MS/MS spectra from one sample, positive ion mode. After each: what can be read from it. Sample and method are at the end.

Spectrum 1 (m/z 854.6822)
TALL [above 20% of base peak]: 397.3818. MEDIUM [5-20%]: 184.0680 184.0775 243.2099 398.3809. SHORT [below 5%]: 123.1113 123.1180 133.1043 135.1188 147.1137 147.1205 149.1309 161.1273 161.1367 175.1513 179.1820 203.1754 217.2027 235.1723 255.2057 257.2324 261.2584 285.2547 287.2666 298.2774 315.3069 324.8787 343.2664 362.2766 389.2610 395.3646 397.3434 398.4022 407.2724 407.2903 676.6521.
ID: C53H88O7, [M+NH4]+: *OCC1OC(OC2CCC3(C)C(=CCC4C3CCC3(C)C(C(C)CCC(CC)C(C)C)CCC43)C2)C(O)C(O)C1O with * = one 18:3 acyl chain or an isomer (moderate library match). Double-bond position and branching are not determined. Eluted at 354 s. CE 20.
Peaks:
- 135.1188 = C10H15+
- 149.1309 = C11H17+
- 243.2099 = C18H27+
- 261.2584 = C19H33+
- 285.2547 = C21H33+
- 315.3069 = C23H39+
- 395.3646 = C29H47+
- 397.3818 = C29H49+
- 398.3809 = C28H48N+

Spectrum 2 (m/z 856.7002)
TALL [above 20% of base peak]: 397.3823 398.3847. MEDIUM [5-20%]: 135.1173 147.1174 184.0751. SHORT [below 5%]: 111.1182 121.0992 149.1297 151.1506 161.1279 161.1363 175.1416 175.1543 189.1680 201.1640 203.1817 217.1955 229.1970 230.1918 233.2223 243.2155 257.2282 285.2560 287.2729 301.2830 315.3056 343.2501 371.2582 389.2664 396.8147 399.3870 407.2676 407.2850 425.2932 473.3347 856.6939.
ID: [M+NH4]+ of C53H90O7: CCCCCC=CCC=CCCCCCCCC(=O)OCC1OC(OC2CCC3(C)C(=CCC4C3CCC3(C)C(C(C)CCC(CC)C(C)C)CCC43)C2)C(O)C(O)C1O, or an isomer much like it. Likely class: Steroids and steroid derivatives. Eluted at 355 s. CE 20.
Peaks:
- 135.1173 = C10H15+
- 147.1174 = C11H15+
- 184.0751 = C12H10NO+
- 397.3823 = C29H49+
- 856.6939 = C53H94NO7+ (precursor)
Ranked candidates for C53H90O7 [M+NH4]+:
- 28% CCCCCC=CCC=CCCCCCCCC(=O)OCC1OC(OC2CCC3(C)C(=CCC4C3CCC3(C)C(C(C)CCC(CC)C(C)C)CCC43)C2)C(O)C(O)C1O
- 4% CCCCCCC=CCC=CCCCCCCCC(=O)OCC1OC(OC2CCC3(C)C(=CCC4C3CCC3(C)C(C(C)CCC(C)C(C)C)CCC43)C2)C(O)C(O)C1O
- 68% not listed

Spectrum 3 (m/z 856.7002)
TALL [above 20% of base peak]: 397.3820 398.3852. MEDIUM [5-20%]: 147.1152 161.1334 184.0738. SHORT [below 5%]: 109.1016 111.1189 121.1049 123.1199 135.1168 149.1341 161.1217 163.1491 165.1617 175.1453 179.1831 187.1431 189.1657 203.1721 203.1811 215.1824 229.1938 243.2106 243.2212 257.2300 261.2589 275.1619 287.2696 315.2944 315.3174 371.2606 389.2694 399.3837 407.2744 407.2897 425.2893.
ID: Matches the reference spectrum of *OCC1OC(OC2CCC3(C)C(=CCC4C3CCC3(C)C(C(C)CCC(CC)C(C)C)CCC43)C2)C(O)C(O)C1O with * = one 18:2 acyl chain: C53H90O7, ion [M+NH4]+. Double-bond position and branching are not determined. Eluted at 355 s. CE 20.
Peaks:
- 109.1016 = C8H13+
- 135.1168 = C10H15+
- 147.1152 = C11H15+
- 149.1341 = C11H17+
- 161.1334 = C12H17+
- 189.1657 = C14H21+
- 203.1811 = C15H23+
- 229.1938 = C17H25+
- 243.2106 = C18H27+
- 389.2694 = C24H37O4+
- 397.3820 = C29H49+
- 425.2893 = C24H41O6+

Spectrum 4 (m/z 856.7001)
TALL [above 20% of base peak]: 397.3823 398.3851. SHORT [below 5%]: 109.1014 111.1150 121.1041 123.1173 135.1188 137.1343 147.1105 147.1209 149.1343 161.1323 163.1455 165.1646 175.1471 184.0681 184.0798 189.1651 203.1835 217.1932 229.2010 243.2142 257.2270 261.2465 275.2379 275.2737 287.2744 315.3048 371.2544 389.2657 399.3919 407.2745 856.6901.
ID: Lipid *OCC1OC(OC2CCC3(C)C(=CCC4C3CCC3(C)C(C(C)CCC(CC)C(C)C)CCC43)C2)C(O)C(O)C1O with * = one 18:2 acyl chain (C53H90O7, [M+NH4]+), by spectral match. Eluted at 356 s. CE 20.
Peaks:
- 109.1014 = C8H13+
- 111.1150 = C8H15+
- 123.1173 = C9H15+
- 135.1188 = C10H15+
- 137.1343 = C10H17+
- 149.1343 = C11H17+
- 161.1323 = C12H17+
- 165.1646 = C12H21+
- 175.1471 = C13H19+
- 189.1651 = C14H21+
- 275.2737 = C20H35+
- 371.2544 = C24H35O3+
- 389.2657 = C24H37O4+
- 397.3823 = C29H49+

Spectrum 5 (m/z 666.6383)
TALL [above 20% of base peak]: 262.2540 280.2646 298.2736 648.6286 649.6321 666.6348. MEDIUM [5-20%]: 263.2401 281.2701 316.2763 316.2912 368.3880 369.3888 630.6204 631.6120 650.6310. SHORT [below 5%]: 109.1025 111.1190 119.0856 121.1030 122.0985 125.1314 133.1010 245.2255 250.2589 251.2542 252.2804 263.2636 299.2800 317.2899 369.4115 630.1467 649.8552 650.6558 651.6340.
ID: Ion formula C42H84NO4+; adduct and structure open. Eluted at 356 s. CE 20.
Peaks:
- 245.2255 = C18H29+
- 262.2540 = C18H32N+
- 263.2401 = C18H31O+
- 280.2646 = C18H34NO+
- 298.2736 = C18H36NO2+
- 368.3880 = C24H50NO+
- 630.6204 = C42H80NO2+ loss of 2 H2O
- 648.6286 = C42H82NO3+ loss of H2O
- 666.6348 = C42H84NO4+ (precursor)

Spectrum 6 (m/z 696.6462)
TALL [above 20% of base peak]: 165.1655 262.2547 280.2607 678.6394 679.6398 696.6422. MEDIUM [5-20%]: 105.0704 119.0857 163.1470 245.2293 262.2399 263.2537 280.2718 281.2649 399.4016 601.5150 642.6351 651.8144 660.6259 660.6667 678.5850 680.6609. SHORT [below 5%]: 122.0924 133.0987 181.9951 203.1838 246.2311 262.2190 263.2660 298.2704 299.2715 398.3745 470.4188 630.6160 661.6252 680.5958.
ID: Ion formula probably C43H86NO5+. Eluted at 357 s. CE 20.
Peaks:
- 105.0704 = C8H9+
- 119.0857 = C9H11+
- 163.1470 = C12H19+
- 165.1655 = C12H21+
- 245.2293 = C18H29+
- 262.2190 = C17H28NO+
- 262.2399 = C14H32NO3+
- 262.2547 = C18H32N+
- 280.2607 = C18H34NO+
- 299.2715 = C22H35+
- 642.6351 = C40H84NO4+ loss of C3H2O
- 660.6259 = C43H82NO3+ loss of 2 H2O
- 678.6394 = C43H84NO4+ loss of H2O
- 696.6422 = C43H86NO5+ (precursor)

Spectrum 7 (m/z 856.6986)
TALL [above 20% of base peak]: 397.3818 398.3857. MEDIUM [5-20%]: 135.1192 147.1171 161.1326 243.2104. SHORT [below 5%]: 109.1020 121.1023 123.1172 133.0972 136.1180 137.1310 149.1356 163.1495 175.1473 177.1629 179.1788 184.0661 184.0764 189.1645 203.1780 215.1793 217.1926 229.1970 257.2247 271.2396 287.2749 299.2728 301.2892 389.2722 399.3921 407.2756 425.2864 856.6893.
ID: C53H90O7, seen as [M+NH4]+: *OCC1OC(OC2CCC3(C)C(=CCC4C3CCC3(C)C(C(C)CCC(CC)C(C)C)CCC43)C2)C(O)C(O)C1O with * = one 18:2 acyl chain. Eluted at 358 s. CE 20.
Peaks:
- 109.1020 = C8H13+
- 123.1172 = C9H15+
- 137.1310 = C10H17+
- 147.1171 = C11H15+
- 161.1326 = C12H17+
- 175.1473 = C13H19+
- 189.1645 = C14H21+
- 203.1780 = C15H23+
- 229.1970 = C17H25+
- 243.2104 = C18H27+
- 301.2892 = C22H37+
- 397.3818 = C29H49+

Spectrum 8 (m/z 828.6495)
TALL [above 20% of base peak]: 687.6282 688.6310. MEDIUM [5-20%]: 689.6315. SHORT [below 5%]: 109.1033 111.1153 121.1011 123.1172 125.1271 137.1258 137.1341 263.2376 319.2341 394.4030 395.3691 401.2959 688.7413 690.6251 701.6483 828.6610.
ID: PE 42:2, C47H90NO8P, [M+H]+; phosphatidylethanolamine by its class-specific fragments. Eluted at 359 s. CE 20.
Peaks:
- 687.6282 = C45H83O4+ loss of C2H8NO4P

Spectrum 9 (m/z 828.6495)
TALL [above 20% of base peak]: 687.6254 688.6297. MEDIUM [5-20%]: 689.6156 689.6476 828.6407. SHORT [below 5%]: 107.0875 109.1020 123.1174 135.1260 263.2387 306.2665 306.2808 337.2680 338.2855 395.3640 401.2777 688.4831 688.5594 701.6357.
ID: phosphatidylethanolamine; PE 42:2; C47H90NO8P; [M+H]+. Eluted at 359 s. CE 20.
Peaks:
- 687.6254 = C45H83O4+ loss of C2H8NO4P
- 689.6476 = C45H85O4+ loss of C2H6NO4P
- 828.6407 = C47H91NO8P+ (precursor)

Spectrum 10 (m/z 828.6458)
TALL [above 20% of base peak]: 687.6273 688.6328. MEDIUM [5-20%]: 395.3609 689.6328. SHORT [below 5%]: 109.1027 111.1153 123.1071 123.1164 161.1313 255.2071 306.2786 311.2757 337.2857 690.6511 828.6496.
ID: Lipid: PE 42:2 (C47H90NO8P, [M+H]+). Eluted at 360 s. CE 20.
Peaks:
- 161.1313 = C12H17+
- 687.6273 = C45H83O4+ loss of C2H8NO4P
- 828.6496 = C47H91NO8P+ (precursor)

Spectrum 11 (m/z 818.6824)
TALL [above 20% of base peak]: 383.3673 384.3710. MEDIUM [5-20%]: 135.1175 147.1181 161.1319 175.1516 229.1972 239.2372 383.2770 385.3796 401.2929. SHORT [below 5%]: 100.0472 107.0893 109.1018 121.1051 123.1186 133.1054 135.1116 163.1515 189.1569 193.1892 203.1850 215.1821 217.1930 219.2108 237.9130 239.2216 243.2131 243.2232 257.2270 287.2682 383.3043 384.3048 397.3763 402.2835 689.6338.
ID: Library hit: Glucopyranoside, (3beta,24R)-ergost-5-en-3-yl, 6-hexadecanoate; C50H88O7; [M+NH4]+; CCCCCCCCCCCCCCCC(=O)OCC1OC(OC2CCC3(C)C(=CCC4C3CCC3(C)C(C(C)CCC(C)C(C)C)CCC43)C2)C(O)C(O)C1O. Chain isomers are possible. Eluted at 360 s. CE 20.
Peaks:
- 109.1018 = C8H13+
- 123.1186 = C9H15+
- 135.1175 = C10H15+
- 147.1181 = C11H15+
- 161.1319 = C12H17+
- 217.1930 = C16H25+
- 229.1972 = C17H25+
- 239.2372 = C16H31O+
- 243.2131 = C18H27+
- 257.2270 = C19H29+
- 383.3673 = C28H47+

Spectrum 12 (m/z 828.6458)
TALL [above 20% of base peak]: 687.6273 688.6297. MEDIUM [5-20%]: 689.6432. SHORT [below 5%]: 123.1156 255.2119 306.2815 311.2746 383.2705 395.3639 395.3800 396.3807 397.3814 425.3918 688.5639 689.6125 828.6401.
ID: PE 42:2, C47H90NO8P, [M+H]+; phosphatidylethanolamine by its class-specific fragments. Eluted at 361 s. CE 20.
Peaks:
- 395.3639 = C29H47+
- 687.6273 = C45H83O4+ loss of C2H8NO4P
- 689.6125 = C44H81O5+ loss of C3H10NO3P
- 828.6401 = C47H91NO8P+ (precursor)

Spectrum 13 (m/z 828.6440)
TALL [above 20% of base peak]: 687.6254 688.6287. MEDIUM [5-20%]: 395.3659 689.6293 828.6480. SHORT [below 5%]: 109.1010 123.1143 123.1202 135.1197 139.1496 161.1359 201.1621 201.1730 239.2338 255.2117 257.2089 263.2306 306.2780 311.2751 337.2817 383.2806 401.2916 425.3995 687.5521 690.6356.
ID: phosphatidylethanolamine; PE 42:2; C47H90NO8P; [M+H]+. Eluted at 363 s. CE 20.
Peaks:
- 255.2117 = C19H27+
- 395.3659 = C29H47+
- 687.6254 = C45H83O4+ loss of C2H8NO4P
- 828.6480 = C47H91NO8P+ (precursor)

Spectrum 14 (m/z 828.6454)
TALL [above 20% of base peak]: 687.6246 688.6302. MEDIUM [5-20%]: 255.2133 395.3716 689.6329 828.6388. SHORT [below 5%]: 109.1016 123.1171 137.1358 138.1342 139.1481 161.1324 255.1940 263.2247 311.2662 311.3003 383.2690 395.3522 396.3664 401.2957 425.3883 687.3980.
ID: PE 42:2, C47H90NO8P, [M+H]+; phosphatidylethanolamine by its class-specific fragments. Eluted at 365 s. CE 20.
Peaks:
- 255.2133 = C19H27+
- 395.3522 = C25H47O3+
- 395.3716 = C29H47+
- 687.6246 = C45H83O4+ loss of C2H8NO4P
- 828.6388 = C47H91NO8P+ (precursor)

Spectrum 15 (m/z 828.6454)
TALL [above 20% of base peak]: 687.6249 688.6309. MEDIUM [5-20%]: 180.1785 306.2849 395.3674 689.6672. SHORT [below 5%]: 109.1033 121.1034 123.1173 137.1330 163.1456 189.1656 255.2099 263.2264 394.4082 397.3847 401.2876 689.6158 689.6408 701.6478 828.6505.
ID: [M+H]+ of PE 42:2, C47H90NO8P (rule-based lipid annotation). Eluted at 365 s. CE 20.
Peaks:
- 395.3674 = C29H47+
- 687.6249 = C45H83O4+ loss of C2H8NO4P
- 828.6505 = C47H91NO8P+ (precursor)

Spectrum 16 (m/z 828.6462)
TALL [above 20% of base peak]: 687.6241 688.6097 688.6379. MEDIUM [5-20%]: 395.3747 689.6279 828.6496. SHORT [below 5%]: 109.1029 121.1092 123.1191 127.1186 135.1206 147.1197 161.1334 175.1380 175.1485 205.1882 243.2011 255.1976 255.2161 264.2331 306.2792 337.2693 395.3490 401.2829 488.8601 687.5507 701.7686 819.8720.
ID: Level 3: PE 42:2 | C47H90NO8P | [M+H]+. Eluted at 366 s. CE 20.

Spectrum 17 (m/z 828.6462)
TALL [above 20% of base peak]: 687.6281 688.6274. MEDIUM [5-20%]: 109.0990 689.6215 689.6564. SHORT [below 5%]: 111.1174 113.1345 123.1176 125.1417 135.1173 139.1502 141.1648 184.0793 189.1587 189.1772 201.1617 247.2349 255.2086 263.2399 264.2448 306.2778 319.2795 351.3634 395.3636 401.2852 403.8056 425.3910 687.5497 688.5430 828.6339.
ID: [M+H]+ of PE 42:2, C47H90NO8P (rule-based lipid annotation). Eluted at 367 s. CE 20.
Peaks:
- 123.1176 = C9H15+
- 395.3636 = C29H47+
- 687.6281 = C45H83O4+ loss of C2H8NO4P
- 688.6274 = C44H82NO4+ loss of C3H9O4P

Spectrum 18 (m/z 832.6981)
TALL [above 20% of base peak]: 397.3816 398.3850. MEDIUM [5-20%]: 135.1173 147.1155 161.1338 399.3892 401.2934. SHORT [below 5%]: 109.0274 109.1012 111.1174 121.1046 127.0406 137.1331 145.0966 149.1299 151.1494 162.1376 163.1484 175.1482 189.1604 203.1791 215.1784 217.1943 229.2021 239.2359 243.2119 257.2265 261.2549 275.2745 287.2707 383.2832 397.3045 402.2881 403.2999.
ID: Sitoindoside I, C51H90O7, [M+NH4]+, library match (level 2). SMILES O=C(CCCCCCCCCCCCCCC)OCC1OC(OC2CCC3(C)C(=CCC4C3CCC3(C)C(C(C)CCC(CC)C(C)C)CCC43)C2)C(O)C(O)C1O Branching and double-bond position are not determined by this spectrum. Eluted at 368 s. CE 20.
Peaks:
- 109.1012 = C8H13+
- 111.1174 = C8H15+
- 127.0406 = C6H7O3+
- 135.1173 = C10H15+
- 137.1331 = C10H17+
- 147.1155 = C11H15+
- 151.1494 = C11H19+
- 161.1338 = C12H17+
- 163.1484 = C12H19+
- 175.1482 = C13H19+
- 203.1791 = C15H23+
- 215.1784 = C16H23+
- 217.1943 = C16H25+
- 239.2359 = C16H31O+
- 243.2119 = C18H27+
- 257.2265 = C19H29+
- 261.2549 = C19H33+
- 287.2707 = C21H35+
- 397.3816 = C29H49+
- 402.2881 = C21H40NO6+

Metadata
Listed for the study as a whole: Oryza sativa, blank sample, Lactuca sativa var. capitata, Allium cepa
Mass spectrometer: Waters Xevo G2 Q-Tof
Sample: organism: Lactuca sativa var. capitata; tissue: leaf, stem; cultivar: Wizard; growth med: soil (promix and vermiculite)
Study: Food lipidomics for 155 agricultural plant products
